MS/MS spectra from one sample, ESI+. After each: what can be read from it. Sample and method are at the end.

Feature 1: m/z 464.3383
90.0532;0.451 | 107.0846;0.304 [C8H11+] | 135.1191;0.451 [C10H15+] | 159.1193;0.235 [C12H15+] | 161.1335;0.258 [C12H17+] | 177.1291;0.218 [C12H17O+] | 201.1656;0.472 [C15H21+] | 215.1794;0.347 [C16H23+] | 225.1667;0.231 [C17H21+] | 243.1794;0.224 | 321.2603;0.644 [C24H33+] | 339.2713;0.912 [C24H35O+] | 428.3158;1.000 [C27H42NO3+ (loss of 2 H2O)] | 429.3202;0.410
ID: C27H45NO5, [M+H]+: Ala-DCA or an isomer (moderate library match). CC(NC(=O)CCC(C)C1CCC2C3CCC4CC(O)CCC4(C)C3CC(O)C12C)C(=O)O Alternative with the same formula: Ala-HDCA (CC(NC(=O)CCC(C)C1CCC2C3CC(O)C4CC(O)CCC4(C)C3CCC12C)C(=O)O). Retention time: 5.4 min.

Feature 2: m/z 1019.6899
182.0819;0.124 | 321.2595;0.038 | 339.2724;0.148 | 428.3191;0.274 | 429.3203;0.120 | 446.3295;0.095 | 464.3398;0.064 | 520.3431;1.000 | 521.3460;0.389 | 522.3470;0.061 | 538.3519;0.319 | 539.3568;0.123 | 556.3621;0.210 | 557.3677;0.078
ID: Unknown. Retention time: 5.5 min.

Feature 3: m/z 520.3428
136.0762;0.701 [C8H10NO+] | 161.1328;0.134 [C12H17+] | 165.0563;0.552 [C9H9O3+] | 182.0833;1.000 [C9H12NO3+] | 199.1508;0.120 [C15H19+] | 215.1827;0.129 [C16H23+] | 225.1680;0.129 | 229.1614;0.155 [C16H21O+] | 229.1966;0.115 [C17H25+] | 264.1230;0.108 [C14H18NO4+] | 321.2598;0.310 [C24H33+] | 339.2701;0.465 [C24H35O+] | 340.2721;0.140 | 520.3428;0.189 [C33H46NO4+ precursor]
ID: Composition C33H46NO4+; not identified further. Possibly an in-source product of scan 2. Retention time: 5.6 min.

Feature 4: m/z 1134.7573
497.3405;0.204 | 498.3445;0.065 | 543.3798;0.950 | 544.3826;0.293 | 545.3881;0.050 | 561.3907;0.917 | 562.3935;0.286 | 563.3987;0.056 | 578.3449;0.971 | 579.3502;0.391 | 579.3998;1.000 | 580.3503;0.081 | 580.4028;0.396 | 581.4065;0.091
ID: Unknown. Retention time: 5.6 min.

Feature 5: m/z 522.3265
104.0520;0.353 [C4H10NS+] | 133.0312;0.498 [C5H9O2S+] | 150.0596;1.000 [C5H12NO2S+] | 159.1181;0.208 [C12H15+] | 161.1308;0.267 | 199.1517;0.212 [C12H23S+] | 212.1542;0.188 | 213.1660;0.216 | 239.1823;0.308 | 319.2440;0.298 [C21H35S+] | 337.2560;0.539 | 486.3000;0.355 [C29H44NO3S+ (loss of 2 H2O)] | 519.3026;0.484 | 520.2992;0.194
ID: Ion C29H48NO5S+, likely [M+H]+ of C29H47NO5S; structure open. Likely class: Steroids and steroid derivatives. Retention time: 5.8 min.

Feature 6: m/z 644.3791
201.1653;0.079 [C15H21+] | 215.1816;0.095 [C16H23+] | 224.0941;0.797 | 225.0996;0.109 | 229.1610;0.083 [C16H21O+] | 253.0745;0.129 | 270.0992;1.000 [C12H16NO6+] | 271.1043;0.123 | 321.2604;0.305 [C24H33+] | 339.2695;0.490 [C24H35O+] | 340.2740;0.156 | 352.1408;0.099 [C17H22NO7+] | 608.3577;0.371 [C36H50NO7+ (loss of 2 H2O)] | 609.3636;0.141
ID: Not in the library, but it fragments like Val-DCA (CC(C)C(NC(=O)CCC(C)C1CCC2C3CCC4CC(O)CCC4(C)C3CC(O)C12C)C(=O)O) offset by +152.0110 = +C7H4O4. Likely C36H53NO9, observed as [M+H]+. The link is tentative. Retention time: 5.9 min.

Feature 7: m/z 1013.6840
339.2742;0.072 [C18H35N4O2+] | 454.3324;1.000 | 455.3369;0.288 | 456.3460;0.274 | 472.3438;0.784 | 473.3469;0.224 | 474.3590;0.108 | 488.3216;0.412 | 489.3262;0.125 | 490.3529;0.702 | 491.3571;0.208 | 492.3659;0.076 | 506.3303;0.153 | 524.3405;0.120
ID: [2M+H]+, C28H46N2O6, CC(CCC(=O)NC(CC(N)=O)C(=O)O)C1CCC2C3C(O)CC4CC(O)CCC4(C)C3CCC12C, Asn-UDCA [level 2]. Retention time: 6.0 min.

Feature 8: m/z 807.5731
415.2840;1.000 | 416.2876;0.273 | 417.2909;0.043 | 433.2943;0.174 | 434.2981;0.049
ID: Composition C48H80NaO8+; not identified further. Retention time: 6.1 min.

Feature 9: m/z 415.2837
95.0856;0.036 [C7H11+] | 121.1008;0.037 | 135.1167;0.061 | 147.1213;0.048 | 149.1347;0.071 [C11H17+] | 161.1356;0.047 | 175.1504;0.062 [C13H19+] | 195.1404;0.038 [C12H19O2+] | 215.1815;0.037 [C16H23+] | 221.1553;0.055 [C14H21O2+] | 247.1709;0.060 [C16H23O2+] | 357.2811;0.211 | 358.2857;0.052 | 415.2824;1.000 [C24H40NaO4+ precursor]
ID: Composition C24H40NaO4+; not identified further. Retention time: 6.1 min.

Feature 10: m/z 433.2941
81.0679;0.180 | 93.0680;0.150 | 107.0843;0.103 | 133.1054;0.112 | 147.1179;0.284 [C11H15+] | 159.1175;0.116 [C12H15+] | 161.1361;0.105 | 163.1488;0.130 [C12H19+] | 321.2544;0.126 | 357.2809;1.000 | 358.2849;0.216 | 395.2258;0.115 | 413.2330;0.206 | 431.2463;0.619
ID: Composition C24H42NaO5+; not identified further. Another ion of the same compound would help confirm this. Retention time: 6.1 min.

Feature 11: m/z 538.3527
120.0805;0.626 [C8H10N+] | 166.0875;1.000 [C9H12NO2+] | 209.1352;0.168 [C16H17+] | 213.1665;0.143 [C16H21+] | 227.1450;0.138 [C16H19O+] | 241.1982;0.124 [C18H25+] | 248.1285;0.214 [C14H18NO3+] | 319.2470;0.269 | 337.2533;0.655 [C24H33O+] | 338.2568;0.148 | 339.2647;0.105 | 502.3344;0.508 [C33H44NO3+ (loss of 2 H2O)] | 503.3358;0.185 | 536.3337;0.513
ID: Composition C33H48NO5+; not identified further. Retention time: 6.1 min.

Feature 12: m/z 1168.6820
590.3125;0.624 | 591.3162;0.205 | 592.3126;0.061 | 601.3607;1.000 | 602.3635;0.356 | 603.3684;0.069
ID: Unknown. Retention time: 6.2 min.

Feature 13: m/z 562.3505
188.0701;0.104 | 189.0729;0.012 | 397.2734;0.124 | 398.2765;0.035 | 415.2821;0.021 | 544.3418;0.048 [C33H47NNaO4+ (loss of H2O)] | 545.3436;0.021 | 546.3513;0.005 | 562.3513;1.000 [C33H49NNaO5+ precursor]
ID: [M+Na]+ of C33H49NO5: Phe-DCA, CC(CCC(=O)NC(Cc1ccccc1)C(=O)O)C1CCC2C3CCC4CC(O)CCC4(C)C3CC(O)C12C, or an isomer much like it. Retention time: 6.3 min.
Possible structures for C33H49NO5 [M+Na]+ (probability): Phe-DCA, CC(CCC(=O)NC(Cc1ccccc1)C(=O)O)C1CCC2C3CCC4CC(O)CCC4(C)C3CC(O)C12C, p=0.48 | Phenylalanine conjugated chenodeoxycholic acid, CC(CCC(=O)NC(Cc1ccccc1)C(=O)O)C1CCC2C3C(O)CC4CC(O)CCC4(C)C3CCC12C, p=0.06 | CC(CCC(=O)NC(Cc1ccccc1)C(=O)O)C1CCC2C3C(O)CC4CCCCC4(C)C3CC(O)C12C (in silico), p=0.04 | none of these, p=0.42

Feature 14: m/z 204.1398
81.0443;0.034 | 86.0971;0.030 [C5H12N+] | 107.0718;0.044 | 128.9510;0.029 | 148.0754;0.062 [C9H10NO+ (loss of C4H8)] | 159.1162;0.028 | 161.0828;0.031 | 174.0925;0.223 [C11H12NO+ (loss of C2H6)] | 179.0677;0.034 | 188.1097;0.722 [C12H14NO+ (loss of CH4)] | 189.1165;0.718 | 190.1223;0.119 | 191.1013;0.027 | 204.1410;1.000 [C13H18NO+ precursor]
ID: Ion C13H18NO+, likely [M+H]+ of C13H17NO; structure open. Retention time: 6.3 min.

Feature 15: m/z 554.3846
120.0810;0.519 [C8H10N+] | 135.1170;0.078 [C10H15+] | 163.0747;0.083 [C10H11O2+] | 177.1303;0.077 | 180.1038;1.000 [C10H14NO2+] | 181.1092;0.102 | 199.1523;0.074 | 203.1456;0.075 [C14H19O+] | 213.1657;0.081 [C16H21+] | 229.1584;0.072 [C16H21O+] | 321.2591;0.261 [C24H33+] | 339.2700;0.406 [C24H35O+] | 518.3632;0.185 [C34H48NO3+ (loss of 2 H2O)] | 551.6309;0.083
ID: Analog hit: Phe-DCA | CC(CCC(=O)NC(Cc1ccccc1)C(=O)O)C1CCC2C3CCC4CC(O)CCC4(C)C3CC(O)C12C | [M+H]+ | delta +14.0157 | +CH2. So [M+H]+ of C34H51NO5. Most simply one more CH2 (methylated form or homolog), position undetermined. The formula is firmer than the structure. Retention time: 6.6 min.

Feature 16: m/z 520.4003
86.0945;0.326 | 121.1005;0.131 [C9H13+] | 146.1180;1.000 [C7H16NO2+] | 147.1194;0.144 | 159.1188;0.133 [C12H15+] | 173.1359;0.113 | 211.1485;0.143 [C16H19+] | 227.1817;0.145 [C17H23+] | 229.1607;0.144 [C16H21O+] | 321.2593;0.254 | 339.2704;0.275 | 340.2726;0.107 | 484.3794;0.210 [C31H50NO3+ (loss of 2 H2O)] | 485.3800;0.118
ID: Ion C31H54NO5+, likely [M+H]+ of C31H53NO5; structure open. Retention time: 6.6 min.
Possible structures for C31H53NO5 [M+H]+ (probability): COC(=O)C(CC(C)C)NC(=O)CCC(C)C1CCC2C3CCC4CC(O)CCC4(C)C3CC(O)C12C (in silico), p=0.08 | COC(=O)C(CC(C)C)NC(=O)CCC(C)C1CCC2C3C(O)CC4CC(O)CCC4(C)C3CCC12C, p=0.08 | none of these, p=0.84

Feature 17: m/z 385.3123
81.0672;0.802 | 95.0851;0.503 [C7H11+] | 107.0848;0.555 [C8H11+] | 109.1007;0.816 [C8H13+] | 119.0845;0.562 [C9H11+] | 121.1011;0.768 [C9H13+] | 133.1017;0.986 [C10H13+] | 135.1188;1.000 [C10H15+] | 145.1031;0.456 [C11H13+] | 147.1182;0.817 [C11H15+] | 149.1348;0.748 [C11H17+] | 161.1335;0.693 [C12H17+] | 215.1804;0.625 [C16H23+] | 385.3137;0.727 [C26H41O2+ precursor]
ID: Composition C26H41O2+; not identified further. Retention time: 6.8 min.

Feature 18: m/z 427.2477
90.9739;0.047 | 100.0750;0.070 | 123.0407;0.062 [C5H8NaO2+] | 127.1107;0.074 [C8H15O+] | 167.1048;0.583 [C8H16NaO2+] | 168.1062;0.057 | 171.0089;0.060 | 189.0175;0.450 | 190.0201;0.046 | 301.1429;0.570 | 302.1453;0.062 | 315.1223;0.711 [C16H20NaO5+] | 316.1273;0.106 | 427.2475;1.000 [C24H36NaO5+ precursor]
ID: Ion C24H36NaO5+, likely [M+Na]+ of C24H36O5; structure open. Retention time: 6.9 min.
Possible structures for C24H36O5 [M+Na]+ (probability): CCCCC(CC)COC(=O)c1ccccc1C(=O)OCC(CC)CCC(C)=O (in silico), p=0.08 | 2-O-octanoyl 1-O-octyl benzene-1,2-dicarboxylate, CCCCCCCCOC(=O)c1ccccc1C(=O)OC(=O)CCCCCCC, p=0.05 | none of these, p=0.87

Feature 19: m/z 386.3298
80.9440;0.053 | 81.0679;0.038 | 83.0839;0.049 | 102.0544;1.000 [C4H8NO2+] | 104.0499;0.044 | 120.0648;0.949 [C4H10NO3+] | 123.0418;0.042 | 133.0342;0.154 | 135.1177;0.064 | 149.0260;0.146 | 340.2886;0.065 | 340.3218;0.040 [C21H42NO2+ (loss of CH2O2)] | 368.3139;0.041 [C22H42NO3+ (loss of H2O)] | 384.2743;0.064
ID: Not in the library, but it fragments like Thr-C15:0 (CCCCCCCCCCCCCCC(=O)NC(C(=O)O)C(C)O) offset by +42.0470 = +C3H6. That gives C22H43NO4 ([M+H]+). The formula is firmer than the structure. Retention time: 6.9 min.

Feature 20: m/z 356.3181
81.0693;0.058 [C6H9+] | 83.0837;0.034 | 85.0987;0.081 | 95.0837;0.122 | 96.0932;0.037 | 96.9937;0.042 | 109.0999;0.108 [C8H13+] | 116.0704;1.000 [C5H10NO2+] | 117.0741;0.073 | 118.0853;0.647 [C5H12NO2+] | 119.0898;0.064 | 121.1009;0.054 | 133.0687;0.074 | 135.1167;0.050
ID: C21H41NO3, [M+H]+: C(CCCCCCCCCCC)CCCC(=O)NC(C(=O)O)C(C)C or an isomer (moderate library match). Chain, branch and double-bond positions are not determined. Retention time: 7.0 min.

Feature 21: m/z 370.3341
81.0666;0.057 | 86.0945;1.000 | 87.0987;0.116 | 95.0850;0.061 [C7H11+] | 132.1030;0.670 [C6H14NO2+] | 285.0088;0.038 | 368.4293;0.092
ID: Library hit: Leu-C16:0; C22H43NO3; [M+H]+; CCCCCCCCCCCCCCCC(=O)NC(CC(C)C)C(=O)O. Branching and double-bond position are not determined by this spectrum. Retention time: 7.0 min.

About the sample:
Acquired on: maXis
Material: synthetic conjugated bile acid mixture (bile acids CA, CDCA, DCA, HDCA, UDCA, muricholic acids with amino acids)
Run type: standard
Method: maXis Q-ToF LC-MS/MS
Project: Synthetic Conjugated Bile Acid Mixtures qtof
